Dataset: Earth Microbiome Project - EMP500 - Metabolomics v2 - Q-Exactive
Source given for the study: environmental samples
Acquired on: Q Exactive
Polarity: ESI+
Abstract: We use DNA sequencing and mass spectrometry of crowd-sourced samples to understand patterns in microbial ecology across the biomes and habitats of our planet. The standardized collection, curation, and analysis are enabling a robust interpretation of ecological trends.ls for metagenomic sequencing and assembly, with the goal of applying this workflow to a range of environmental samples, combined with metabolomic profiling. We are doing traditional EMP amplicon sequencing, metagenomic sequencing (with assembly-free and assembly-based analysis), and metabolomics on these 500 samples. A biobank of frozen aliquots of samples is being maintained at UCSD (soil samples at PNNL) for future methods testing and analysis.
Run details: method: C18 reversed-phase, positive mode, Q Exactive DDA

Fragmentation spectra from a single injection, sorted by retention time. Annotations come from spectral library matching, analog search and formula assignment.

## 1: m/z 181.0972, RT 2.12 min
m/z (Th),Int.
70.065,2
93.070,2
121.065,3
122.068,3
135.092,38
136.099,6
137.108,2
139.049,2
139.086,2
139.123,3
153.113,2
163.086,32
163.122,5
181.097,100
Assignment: Ion formula C9H13N2O2+; adduct and structure open.
Peaks:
  70.065 C4H8N+
  93.070 C7H9+ (loss of C2H4N2O2)
  121.065 C8H9O+ (loss of CH4N2O)
  135.092 C8H11N2+ (loss of CH2O2)
  136.099 C8H12N2+•
  137.108 C8H13N2+ (loss of CO2)
  139.049 C6H7N2O2+ (loss of C3H6)
  139.086 C7H11N2O+ (loss of C2H2O)
  163.086 C9H11N2O+ (loss of H2O)
  181.097 C9H13N2O2+ precursor

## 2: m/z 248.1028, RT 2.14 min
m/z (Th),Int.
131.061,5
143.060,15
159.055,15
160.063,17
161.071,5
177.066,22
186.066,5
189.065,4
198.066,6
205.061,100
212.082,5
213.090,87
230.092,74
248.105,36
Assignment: Ion C12H14N3O3+, likely [M+H]+ of C12H13N3O3; structure open.
Possible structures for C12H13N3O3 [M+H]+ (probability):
  Cc1c(C(=O)NCCO)nc2ccccc2[n+]1[O-], p=0.45
  Cc1nc2ccccc2[n+]([O-])c1C(=O)NCCO, p=0.05
  none of these, p=0.50
Peaks:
  131.061 C8H7N2+
  143.060 C9H7N2+
  159.055 C9H7N2O+ (loss of C3H7NO2)
  160.063 C9H8N2O+•
  161.071 C9H9N2O+ (loss of C3H5NO2)
  177.066 C9H9N2O2+ (loss of C3H5NO)
  186.066 C10H8N3O+ (loss of C2H6O2)
  189.065 C10H9N2O2+ (loss of C2H5NO)
  198.066 C11H8N3O+ (loss of CH6O2)
  205.061 C10H9N2O3+ (loss of C2H5N)
  212.082 C12H10N3O+ (loss of 2 H2O)
  213.090 C12H11N3O+•
  230.092 C12H12N3O2+ (loss of H2O)
  248.105 C12H14N3O3+ precursor

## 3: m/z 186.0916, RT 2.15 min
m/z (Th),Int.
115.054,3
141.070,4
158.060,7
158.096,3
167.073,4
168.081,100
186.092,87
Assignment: Ion C12H12NO+, likely [M+H]+ of C12H11NO; structure open.
Peaks:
  141.070 C11H9+ (loss of CH3NO)
  158.060 C10H8NO+ (loss of C2H4)
  168.081 C12H10N+ (loss of H2O)
  186.092 C12H12NO+ precursor

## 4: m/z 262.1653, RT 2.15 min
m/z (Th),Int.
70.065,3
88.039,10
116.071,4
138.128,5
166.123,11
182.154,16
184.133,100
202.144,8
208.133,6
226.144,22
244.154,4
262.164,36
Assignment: Ion formula C12H24NO5+; adduct and structure open.
Peaks:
  88.039 C3H6NO2+
  116.071 C5H10NO2+
  138.128 C9H16N+
  166.123 C10H16NO+ (loss of C2H8O4)
  182.154 C11H20NO+ (loss of CH4O4)
  184.133 C10H18NO2+ (loss of C2H6O3)
  202.144 C10H20NO3+ (loss of C2H4O2)
  208.133 C12H18NO2+ (loss of 3 H2O)
  226.144 C12H20NO3+ (loss of 2 H2O)
  244.154 C12H22NO4+ (loss of H2O)
  262.164 C12H24NO5+ precursor

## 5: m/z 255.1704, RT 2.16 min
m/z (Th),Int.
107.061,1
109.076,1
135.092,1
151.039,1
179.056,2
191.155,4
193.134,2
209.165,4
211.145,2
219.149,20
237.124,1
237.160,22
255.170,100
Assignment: Ion C13H23N2O3+, likely [M+H]+ of C13H22N2O3; structure open.
Possible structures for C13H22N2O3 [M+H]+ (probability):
  O=C(O)CCCCCCCCC(O)c1cnc[nH]1 (in silico), p=0.11
  none of these, p=0.89
Peaks:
  135.092 C8H11N2+
  191.155 C12H19N2+ (loss of CH2O2 + H2O)
  193.134 C11H17N2O+ (loss of C2H6O2)
  209.165 C12H21N2O+ (loss of CH2O2)
  211.145 C11H19N2O2+ (loss of C2H4O)
  219.149 C13H19N2O+ (loss of 2 H2O)
  237.160 C13H21N2O2+ (loss of H2O)
  255.170 C13H23N2O3+ precursor

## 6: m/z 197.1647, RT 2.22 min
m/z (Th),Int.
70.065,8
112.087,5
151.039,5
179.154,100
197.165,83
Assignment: Ion formula C11H21N2O+; adduct and structure open.
Peaks:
  70.065 C4H8N+
  179.154 C11H19N2+ (loss of H2O)
  197.165 C11H21N2O+ precursor

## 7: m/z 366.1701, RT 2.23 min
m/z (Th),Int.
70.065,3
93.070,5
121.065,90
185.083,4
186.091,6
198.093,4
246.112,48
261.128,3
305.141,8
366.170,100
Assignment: Ion formula C22H24NO4+; adduct and structure open.
Peaks:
  93.070 C7H9+
  121.065 C8H9O+
  186.091 C12H12NO+
  246.112 C14H16NO3+
  366.170 C22H24NO4+ precursor

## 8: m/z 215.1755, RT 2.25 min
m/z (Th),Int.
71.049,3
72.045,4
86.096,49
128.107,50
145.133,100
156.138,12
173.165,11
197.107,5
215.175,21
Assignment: Level 3: related to the [M+H]+ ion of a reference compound, CCC(=O)NCCCCCNC(C)=O, with +CH2 (+14.0157 Da). Likely C11H22N2O2, observed as [M+H]+. Reads as one more CH2 (methylated form or homolog).
Peaks:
  71.049 C4H7O+
  72.045 C3H6NO+
  86.096 C5H12N+
  128.107 C7H14NO+ (loss of C4H9NO)
  145.133 C7H17N2O+ (loss of C4H6O)
  156.138 C9H18NO+ (loss of C2H5NO)
  173.165 C9H21N2O+ (loss of C2H2O)
  215.175 C11H23N2O2+ precursor

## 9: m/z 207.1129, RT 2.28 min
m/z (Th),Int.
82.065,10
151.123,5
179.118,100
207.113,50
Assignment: Ion formula C11H15N2O2+; adduct and structure open.
Possible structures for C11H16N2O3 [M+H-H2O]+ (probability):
  O=C(O)C1CCCN1C(=O)C1=NCCCC1 (in silico), p=0.13
  none of these, p=0.87
Peaks:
  82.065 C5H8N+
  151.123 C9H15N2+ (loss of C2O2)
  179.118 C10H15N2O+ (loss of CO)
  207.113 C11H15N2O2+ precursor

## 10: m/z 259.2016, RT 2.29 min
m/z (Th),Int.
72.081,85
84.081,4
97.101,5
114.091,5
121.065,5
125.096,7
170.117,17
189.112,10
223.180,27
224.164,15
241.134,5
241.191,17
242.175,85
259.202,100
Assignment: Ion C13H27N2O3+, likely [M+H]+ of C13H26N2O3; structure open. Likely class: Fatty Acyls.
Possible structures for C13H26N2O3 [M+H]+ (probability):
  NCCCCNC(=O)CCCCCCCC(=O)O (in silico), p=0.19
  none of these, p=0.81
Peaks:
  72.081 C4H10N+
  84.081 C5H10N+
  97.101 C7H13+
  114.091 C6H12NO+
  121.065 C8H9O+
  125.096 C8H13O+
  170.117 C9H16NO2+ (loss of C4H11NO)
  223.180 C13H23N2O+ (loss of 2 H2O)
  224.164 C13H22NO2+ (loss of H2O + NH3)
  241.191 C13H25N2O2+ (loss of H2O)
  242.175 C13H24NO3+ (loss of NH3)
  259.202 C13H27N2O3+ precursor

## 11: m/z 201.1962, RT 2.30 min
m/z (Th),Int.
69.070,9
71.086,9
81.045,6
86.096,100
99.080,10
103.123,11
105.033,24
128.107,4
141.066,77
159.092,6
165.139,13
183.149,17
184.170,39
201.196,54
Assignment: Ion C11H25N2O+, likely [M+H]+ of C11H24N2O; structure open.
Possible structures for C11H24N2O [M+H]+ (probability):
  N-(5-aminopentyl)hexanamide, CCCCCC(=O)NCCCCCN (in silico), p=0.09
  N-(5-aminopentyl)-3,3-dimethylbutanamide, CC(C)(C)CC(=O)NCCCCCN, p=0.04
  none of these, p=0.87
Peaks:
  69.070 C5H9+
  71.086 C5H11+
  86.096 C5H12N+
  99.080 C6H11O+
  103.123 C5H15N2+ (loss of C6H10O)
  128.107 C7H14NO+ (loss of C4H11N)
  184.170 C11H22NO+ (loss of NH3)
  201.196 C11H25N2O+ precursor

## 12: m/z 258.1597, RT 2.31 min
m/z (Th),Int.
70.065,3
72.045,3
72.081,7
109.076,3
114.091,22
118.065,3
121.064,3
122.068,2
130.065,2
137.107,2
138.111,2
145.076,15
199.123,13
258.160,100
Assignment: Ion formula C15H20N3O+; adduct and structure open.
Peaks:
  70.065 C4H8N+
  72.045 C3H6NO+
  72.081 C4H10N+
  109.076 C6H9N2+
  114.091 C6H12NO+
  118.065 C8H8N+
  121.064 C8H9O+
  130.065 C9H8N+
  137.107 C8H13N2+
  145.076 C9H9N2+
  199.123 C13H15N2+ (loss of C2H5NO)
  258.160 C15H20N3O+ precursor

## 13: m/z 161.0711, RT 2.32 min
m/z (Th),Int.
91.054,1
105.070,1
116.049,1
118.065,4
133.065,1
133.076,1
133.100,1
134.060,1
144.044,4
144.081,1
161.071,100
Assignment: Ion C9H9N2O+, likely [M+H]+ of C9H8N2O; structure open. Likely class: Indoles and derivatives.
Possible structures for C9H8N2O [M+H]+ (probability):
  1H-indole-3-carboxamide, NC(=O)c1c[nH]c2ccccc12, p=0.19
  none of these, p=0.81
Peaks:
  91.054 C7H7+ (loss of C2H2N2O)
  105.070 C8H9+ (loss of CN2O)
  116.049 C8H6N+ (loss of CH3NO)
  118.065 C8H8N+ (loss of HNCO)
  133.076 C8H9N2+ (loss of CO)
  134.060 C8H8NO+ (loss of HCN)
  144.044 C9H6NO+ (loss of NH3)
  161.071 C9H9N2O+ precursor

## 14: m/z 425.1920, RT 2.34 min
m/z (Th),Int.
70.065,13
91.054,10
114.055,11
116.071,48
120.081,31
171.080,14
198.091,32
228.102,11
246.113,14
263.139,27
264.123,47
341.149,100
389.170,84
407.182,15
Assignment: Ion C20H29N2O8+, likely [M+H]+ of C20H28N2O8; structure open. Likely class: Carboxylic acids and derivatives.
Possible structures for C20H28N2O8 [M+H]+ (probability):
  O=C(CNC(Cc1ccccc1)C(=O)N1CCCC1C(=O)O)C(O)C(O)C(O)CO (in silico), p=0.13
  O=C(O)C1CCCN1C(=O)C(Cc1ccccc1)NCC1(O)OC(CO)C(O)C1O (in silico), p=0.04
  none of these, p=0.83
Peaks:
  70.065 C4H8N+
  91.054 C7H7+
  114.055 C5H8NO2+
  116.071 C5H10NO2+
  120.081 C8H10N+
  171.080 C12H11O+
  198.091 C13H12NO+
  228.102 C14H14NO2+
  246.113 C14H16NO3+
  263.139 C14H19N2O3+
  264.123 C14H18NO4+
  341.149 C19H21N2O4+ (loss of CH8O4)
  389.170 C20H25N2O6+ (loss of 2 H2O)
  407.182 C20H27N2O7+ (loss of H2O)

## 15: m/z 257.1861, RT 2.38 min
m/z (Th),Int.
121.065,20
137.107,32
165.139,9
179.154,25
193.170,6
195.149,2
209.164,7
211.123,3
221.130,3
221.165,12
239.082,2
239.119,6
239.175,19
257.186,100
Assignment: Ion formula C13H25N2O3+; adduct and structure open. This ion alone may not settle the call.
Peaks:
  121.065 C8H9O+
  137.107 C8H13N2+
  165.139 C10H17N2+ (loss of C3H8O3)
  179.154 C11H19N2+ (loss of C2H6O3)
  193.170 C12H21N2+ (loss of CH2O2 + H2O)
  195.149 C11H19N2O+ (loss of C2H6O2)
  209.164 C12H21N2O+ (loss of CH4O2)
  221.165 C13H21N2O+ (loss of 2 H2O)
  239.175 C13H23N2O2+ (loss of H2O)
  257.186 C13H25N2O3+ precursor

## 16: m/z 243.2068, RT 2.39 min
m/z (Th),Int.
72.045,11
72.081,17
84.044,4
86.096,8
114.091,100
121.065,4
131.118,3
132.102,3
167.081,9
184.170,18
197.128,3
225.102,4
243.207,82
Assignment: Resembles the [M+H]+ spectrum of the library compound (CCC=CCCCNCCCCNC(C)=O, m/z 227.2118); the precursor differs by +O. Ion C13H27N2O2+, neutral C13H26N2O2. Reads as an extra oxygen (hydroxylated or oxidized form). The scaffold is a hypothesis.
Peaks:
  72.045 C3H6NO+
  72.081 C4H10N+
  114.091 C6H12NO+
  184.170 C11H22NO+ (loss of C2H5NO)
  243.207 C13H27N2O2+ precursor

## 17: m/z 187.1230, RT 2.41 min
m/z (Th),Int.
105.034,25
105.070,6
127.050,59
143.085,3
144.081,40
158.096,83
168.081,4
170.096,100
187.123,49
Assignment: Ion C12H15N2+, likely [M+H]+ of C12H14N2; structure open.
Possible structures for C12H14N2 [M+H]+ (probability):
  Tetrahydroharman, CC1NCCc2c1[nH]c1ccccc21, p=0.30
  1-methyl-2,3,4,5-tetrahydro-1H-pyrido[4,3-b]indole, CC1NCCc2[nH]c3ccccc3c21, p=0.06
  CC1NCCc2c[nH]c3cccc1c23, p=0.03
  none of these, p=0.61
Peaks:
  105.070 C8H9+ (loss of C4H6N2)
  144.081 C10H10N+ (loss of C2H5N)
  158.096 C11H12N+ (loss of CH3N)
  170.096 C12H12N+ (loss of NH3)
  187.123 C12H15N2+ precursor

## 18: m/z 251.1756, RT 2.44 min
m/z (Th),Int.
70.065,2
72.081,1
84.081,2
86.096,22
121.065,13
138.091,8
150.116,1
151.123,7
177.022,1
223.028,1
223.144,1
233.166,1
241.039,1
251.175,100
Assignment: Ion C14H23N2O2+, likely [M+H]+ of C14H22N2O2; structure open. Likely class: Carboxylic acids and derivatives.
Peaks:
  70.065 C4H8N+
  72.081 C4H10N+
  84.081 C5H10N+
  86.096 C5H12N+
  121.065 C8H9O+
  138.091 C8H12NO+
  151.123 C9H15N2+
  223.144 C12H19N2O2+ (loss of C2H4)
  233.166 C14H21N2O+ (loss of H2O)
  251.175 C14H23N2O2+ precursor

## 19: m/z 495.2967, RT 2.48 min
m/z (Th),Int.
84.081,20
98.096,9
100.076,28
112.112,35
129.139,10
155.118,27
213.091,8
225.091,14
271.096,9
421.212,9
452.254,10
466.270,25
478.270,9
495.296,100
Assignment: Ion C28H39N4O4+, likely [M+H]+ of C28H38N4O4; structure open. Likely class: Macrolactams.
Possible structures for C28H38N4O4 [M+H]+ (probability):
  O=C1CC2NCCCNCCCCN(CCCN1)C(=O)CCc1ccc(O)c(c1)Oc1ccc2cc1 (in silico), p=0.18
  none of these, p=0.82
Peaks:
  84.081 C5H10N+
  98.096 C6H12N+
  100.076 C5H10NO+
  112.112 C7H14N+
  129.139 C7H17N2+
  155.118 C8H15N2O+
  213.091 C14H13O2+
  225.091 C15H13O2+
  271.096 C16H15O4+
  421.212 C25H29N2O4+ (loss of C3H10N2)
  452.254 C26H34N3O4+ (loss of C2H5N)
  466.270 C27H36N3O4+ (loss of CH3N)
  478.270 C28H36N3O4+ (loss of NH3)
  495.296 C28H39N4O4+ precursor

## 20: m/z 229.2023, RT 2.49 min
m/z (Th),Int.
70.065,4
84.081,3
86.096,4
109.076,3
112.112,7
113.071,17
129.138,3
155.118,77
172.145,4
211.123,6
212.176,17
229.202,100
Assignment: Ion C11H25N4O+, likely [M+H]+ of C11H24N4O; structure open.
Possible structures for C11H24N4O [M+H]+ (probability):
  NCCCNCCCCN1CCCNC1=O (in silico), p=0.15
  N-(3-aminopropyl)-N'-(3-isocyanatopropyl)butane-1,4-diamine, NCCCNCCCCNCCCN=C=O, p=0.03
  none of these, p=0.82
Peaks:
  70.065 C4H8N+
  86.096 C5H12N+
  112.112 C7H14N+
  113.071 C5H9N2O+
  129.138 C7H17N2+
  155.118 C8H15N2O+ (loss of C3H10N2)
  172.145 C8H18N3O+ (loss of C3H7N)
  212.176 C11H22N3O+ (loss of NH3)
  229.202 C11H25N4O+ precursor

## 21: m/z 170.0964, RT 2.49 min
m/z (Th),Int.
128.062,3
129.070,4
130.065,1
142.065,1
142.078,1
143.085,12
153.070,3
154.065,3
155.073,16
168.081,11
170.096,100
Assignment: Ion formula C12H12N+; adduct and structure open.
Peaks:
  128.062 C10H8+•
  129.070 C10H9+ (loss of C2H3N)
  130.065 C9H8N+ (loss of C3H4)
  143.085 C11H11+ (loss of HCN)
  153.070 C12H9+ (loss of NH3)
  154.065 C11H8N+ (loss of CH4)
  155.073 C11H9N+•
  170.096 C12H12N+ precursor

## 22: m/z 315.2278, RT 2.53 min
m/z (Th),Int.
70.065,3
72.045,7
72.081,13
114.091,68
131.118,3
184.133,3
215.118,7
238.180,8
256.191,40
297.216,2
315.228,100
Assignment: Ion C16H31N2O4+, likely [M+H]+ of C16H30N2O4; structure open.
Possible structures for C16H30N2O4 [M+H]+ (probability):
  CC(=O)NCCCCNC(=O)CCCCCCCCC(=O)O (in silico), p=0.22
  none of these, p=0.78
Peaks:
  70.065 C4H8N+
  72.045 C3H6NO+
  72.081 C4H10N+
  114.091 C6H12NO+
  131.118 C6H15N2O+
  238.180 C14H24NO2+ (loss of C2H7NO2)
  256.191 C14H26NO3+ (loss of C2H5NO)
  315.228 C16H31N2O4+ precursor

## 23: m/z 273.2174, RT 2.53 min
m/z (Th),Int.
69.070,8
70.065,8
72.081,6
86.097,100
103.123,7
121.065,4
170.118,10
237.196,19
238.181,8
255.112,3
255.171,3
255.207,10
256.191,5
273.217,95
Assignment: Ion C14H29N2O3+, likely [M+H]+ of C14H28N2O3; structure open. Likely class: Fatty Acyls.
Possible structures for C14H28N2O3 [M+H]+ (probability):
  NCCCCCNC(=O)CCCCCCCC(=O)O (in silico), p=0.20
  none of these, p=0.80
Peaks:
  69.070 C5H9+
  70.065 C4H8N+
  72.081 C4H10N+
  86.097 C5H12N+
  103.123 C5H15N2+
  170.118 C9H16NO2+
  237.196 C14H25N2O+ (loss of 2 H2O)
  238.181 C14H24NO2+ (loss of H2O + NH3)
  255.207 C14H27N2O2+ (loss of H2O)
  256.191 C14H26NO3+ (loss of NH3)
  273.217 C14H29N2O3+ precursor

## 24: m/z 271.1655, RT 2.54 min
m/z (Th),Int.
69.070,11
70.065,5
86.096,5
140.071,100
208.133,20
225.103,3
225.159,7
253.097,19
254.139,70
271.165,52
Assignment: Ion C13H23N2O4+, likely [M+H]+ of C13H22N2O4; structure open. Likely class: Carboxylic acids and derivatives.
Peaks:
  69.070 C5H9+
  70.065 C4H8N+
  86.096 C5H12N+
  140.071 C7H10NO2+
  208.133 C12H18NO2+ (loss of CH5NO2)
  225.159 C12H21N2O2+ (loss of CH2O2)
  254.139 C13H20NO4+ (loss of NH3)
  271.165 C13H23N2O4+ precursor

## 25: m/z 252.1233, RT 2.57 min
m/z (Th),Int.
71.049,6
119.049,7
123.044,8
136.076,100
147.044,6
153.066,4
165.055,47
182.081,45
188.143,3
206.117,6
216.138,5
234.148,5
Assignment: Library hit: Tyr-C4:0; C13H17NO4; [M+H]+; CCCC(=O)NC(Cc1ccc(O)cc1)C(=O)O.
Peaks:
  71.049 C4H7O+ (piece *C(=O)CCC)
  119.049 C8H7O+
  123.044 C7H7O2+
  136.076 C8H10NO+ tyrosine immonium
  147.044 C9H7O2+
  165.055 C9H9O3+ (piece *C(Cc1ccc(O)cc1)C(=O)O)
  182.081 C9H12NO3+ (piece *NC(Cc1ccc(O)cc1)C(=O)O)
  206.117 C12H16NO2+ (loss of CH2O2)

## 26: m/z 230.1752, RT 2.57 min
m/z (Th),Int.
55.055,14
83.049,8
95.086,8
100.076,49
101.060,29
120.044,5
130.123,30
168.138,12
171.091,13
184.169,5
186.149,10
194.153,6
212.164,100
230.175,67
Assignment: Ion formula C12H24NO3+; adduct and structure open.
Peaks:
  55.055 C4H7+
  83.049 C5H7O+
  95.086 C7H11+
  100.076 C5H10NO+
  101.060 C5H9O2+
  130.123 C7H16NO+
  168.138 C10H18NO+ (loss of C2H6O2)
  184.169 C11H22NO+ (loss of CH2O2)
  186.149 C10H20NO2+ (loss of C2H4O)
  194.153 C12H20NO+ (loss of 2 H2O)
  212.164 C12H22NO2+ (loss of H2O)
  230.175 C12H24NO3+ precursor

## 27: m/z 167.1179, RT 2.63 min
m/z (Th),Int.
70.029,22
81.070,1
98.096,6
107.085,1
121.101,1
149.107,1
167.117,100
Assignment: Ion C9H15N2O+, likely [M+H]+ of C9H14N2O; structure open.
Possible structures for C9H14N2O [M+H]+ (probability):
  2-pentyl-1H-pyrimidin-6-one, CCCCCc1nccc(=O)[nH]1, p=0.19
  2-(3-methylbutyl)-1H-pyrimidin-6-one, CC(C)CCc1nccc(=O)[nH]1, p=0.06
  none of these, p=0.75
Peaks:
  70.029 C3H4NO+ (loss of C6H11N)
  98.096 C6H12N+ (loss of C3H3NO)
  149.107 C9H13N2+ (loss of H2O)
  167.117 C9H15N2O+ precursor

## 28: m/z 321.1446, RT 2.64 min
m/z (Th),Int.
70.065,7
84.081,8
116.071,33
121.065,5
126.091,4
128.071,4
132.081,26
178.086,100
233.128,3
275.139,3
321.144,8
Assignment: Ion C16H21N2O5+, likely [M+H]+ of C16H20N2O5; structure open. Likely class: Carboxylic acids and derivatives.
Possible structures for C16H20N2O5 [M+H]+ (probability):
  O=C(O)CNC(Cc1ccccc1)C(=O)N1CCCC1C(=O)O (in silico), p=0.11
  O=C(O)C(Cc1ccccc1)NCC(=O)N1CCCC1C(=O)O (in silico), p=0.09
  none of these, p=0.80
Peaks:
  70.065 C4H8N+
  84.081 C5H10N+
  116.071 C5H10NO2+
  121.065 C8H9O+
  132.081 C9H10N+
  178.086 C10H12NO2+
  321.144 C16H21N2O5+ precursor

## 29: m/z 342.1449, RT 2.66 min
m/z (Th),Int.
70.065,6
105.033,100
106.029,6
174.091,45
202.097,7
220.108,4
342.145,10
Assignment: Ion C18H20N3O4+, likely [M+H]+ of C18H19N3O4; structure open. Likely class: Carboxylic acids and derivatives.
Possible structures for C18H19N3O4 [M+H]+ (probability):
  O=C(NCCCC(NC(=O)c1cccnc1)C(=O)O)c1ccccc1 (in silico), p=0.14
  O=C(NCCCC(NC(=O)c1ccccc1)C(=O)O)c1cccnc1 (in silico), p=0.11
  none of these, p=0.75
Peaks:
  70.065 C4H8N+
  105.033 C7H5O+
  106.029 C6H4NO+
  174.091 C11H12NO+
  202.097 C11H12N3O+
  220.108 C11H14N3O2+
  342.145 C18H20N3O4+ precursor

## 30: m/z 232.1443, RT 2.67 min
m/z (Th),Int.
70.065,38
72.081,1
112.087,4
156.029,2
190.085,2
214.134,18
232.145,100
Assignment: Tentative composition C13H18N3O+.
Peaks:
  70.065 C4H8N+
  112.087 C5H10N3+
  214.134 C13H16N3+ (loss of H2O)
  232.145 C13H18N3O+ precursor
